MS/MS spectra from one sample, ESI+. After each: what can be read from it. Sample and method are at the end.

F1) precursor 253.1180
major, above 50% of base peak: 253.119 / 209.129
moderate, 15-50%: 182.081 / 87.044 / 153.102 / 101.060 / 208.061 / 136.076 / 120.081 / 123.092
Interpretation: C12H17N2O4+; most likely C12H16N2O4 as [M+H]+. No structure assigned. RT = 0.4 min.
Possible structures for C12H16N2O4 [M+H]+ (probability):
  CC(N)C(=O)NC(Cc1ccc(O)cc1)C(=O)O, p=0.11
  other, p=0.89

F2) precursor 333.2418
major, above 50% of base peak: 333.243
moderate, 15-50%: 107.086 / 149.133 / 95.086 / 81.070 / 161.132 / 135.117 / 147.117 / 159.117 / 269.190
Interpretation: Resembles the [M+H-H2O]+ spectrum of cholic acid (CC(CCC(=O)O)C1CCC2C3C(O)CC4CC(O)CCC4(C)C3CC(O)C12C, m/z 391.2843); the precursor differs by -C3H6O. 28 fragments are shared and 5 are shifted. Ion formula C21H33O3+. The link is tentative. RT = 4.2 min

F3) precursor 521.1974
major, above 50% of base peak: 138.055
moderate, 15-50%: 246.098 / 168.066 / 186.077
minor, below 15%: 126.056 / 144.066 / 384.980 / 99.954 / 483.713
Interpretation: Ion formula C21H33N2O13+; adduct and structure open. Class: Organooxygen compounds. RT = 2.0 min

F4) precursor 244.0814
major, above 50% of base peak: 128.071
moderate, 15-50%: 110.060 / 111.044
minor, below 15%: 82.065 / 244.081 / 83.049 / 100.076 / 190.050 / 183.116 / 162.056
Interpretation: Main product ions: 128.071 C6H10NO2+, 111.044 C6H7O2+, 110.060 C6H8NO+, 100.076 C5H10NO+, 83.049 C5H7O+, 82.065 C5H8N+. Ion formula C10H14NO6+; adduct and structure open. RT = 3.2 min

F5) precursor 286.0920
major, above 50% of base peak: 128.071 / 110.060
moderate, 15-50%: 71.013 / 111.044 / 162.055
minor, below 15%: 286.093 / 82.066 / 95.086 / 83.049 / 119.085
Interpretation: Peaks explained: 162.055 C9H8NO2+, 128.071 C6H10NO2+, 111.044 C6H7O2+, 110.060 C6H8NO+, 82.066 C5H8N+, 71.013 C3H3O2+. Ion formula C12H16NO7+; adduct and structure open. RT = 3.1 min

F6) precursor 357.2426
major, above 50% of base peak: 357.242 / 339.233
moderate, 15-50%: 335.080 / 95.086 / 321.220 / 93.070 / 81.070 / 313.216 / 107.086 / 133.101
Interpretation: Ion formula C23H33O3+; adduct and structure open. RT = 4.2 min.
Possible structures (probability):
  CCCCC1(C(O)C=CC2C(O)CC(=O)C2CC=CCCCC(=O)O)CCC1 as [M+H-2H2O]+, p=0.06
  Calcitroate, C=C1C(=CC=C2CCCC3(C)C2CCC3C(C)CC(=O)O)CC(O)CC1O as [M+H-H2O]+, p=0.05
  Digitoxigenin, CC12CCC(O)CC1CCC1C2CCC2(C)C(C3=CC(=O)OC3)CCC12O as [M+H-H2O]+, p=0.04
  other, p=0.85

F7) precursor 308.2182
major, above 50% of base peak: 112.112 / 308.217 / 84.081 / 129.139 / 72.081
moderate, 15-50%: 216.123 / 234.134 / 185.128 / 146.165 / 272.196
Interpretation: C13H30N3O5+; most likely C13H29N3O5 as [M+H]+. No structure assigned. Class: Organooxygen compounds. RT = 0.3 min

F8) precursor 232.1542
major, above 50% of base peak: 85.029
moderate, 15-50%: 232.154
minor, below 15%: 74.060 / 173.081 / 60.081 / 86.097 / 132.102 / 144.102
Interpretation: The precursor loses C3H9N (trimethylamine) to 173.081, C4H8O2 (C4H8O2) to 144.102. Marker ions: 85.029 acylcarnitine marker, 60.081 protonated trimethylamine. C11H22NO4, seen as [M]+: CAR 4:0. (acylcarnitine). RT = 0.6 min

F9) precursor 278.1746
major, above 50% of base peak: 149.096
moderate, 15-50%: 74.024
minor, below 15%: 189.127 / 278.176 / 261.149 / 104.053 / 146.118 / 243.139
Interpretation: Main product ions: 189.127 C13H17O+, 149.096 C10H13O+, 74.024 C2H4NO2+. Ion formula C16H24NO3+; adduct and structure open. RT = 3.0 min

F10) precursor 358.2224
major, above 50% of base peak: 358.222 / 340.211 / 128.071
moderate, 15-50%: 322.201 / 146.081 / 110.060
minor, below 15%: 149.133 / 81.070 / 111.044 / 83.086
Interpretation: Ion formula probably C18H32NO6+. Another ion of the same compound would help confirm this. RT = 3.7 min

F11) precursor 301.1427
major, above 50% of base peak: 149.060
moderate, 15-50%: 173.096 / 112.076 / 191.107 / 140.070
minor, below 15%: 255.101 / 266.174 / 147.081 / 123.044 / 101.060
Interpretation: Ion formula C18H21O4+; adduct and structure open. RT = 2.6 min

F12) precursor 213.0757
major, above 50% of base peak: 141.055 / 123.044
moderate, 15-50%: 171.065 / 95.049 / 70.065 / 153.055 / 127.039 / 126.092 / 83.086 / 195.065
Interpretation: Assigned ions: 171.065 C8H11O4+, 141.055 C7H9O3+, 123.044 C7H7O2+. Level 4: C10H12O5 | [M+H]+. RT = 2.8 min

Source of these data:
Organism or sample type: Rattus norvegicus
Instrument: Q Exactive
Preparation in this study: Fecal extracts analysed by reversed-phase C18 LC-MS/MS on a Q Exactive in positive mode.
Sample: setting: chronic disruption of rhythms; treatment: control diet; material: feces
Study: ONR Primary - Rat - fecal
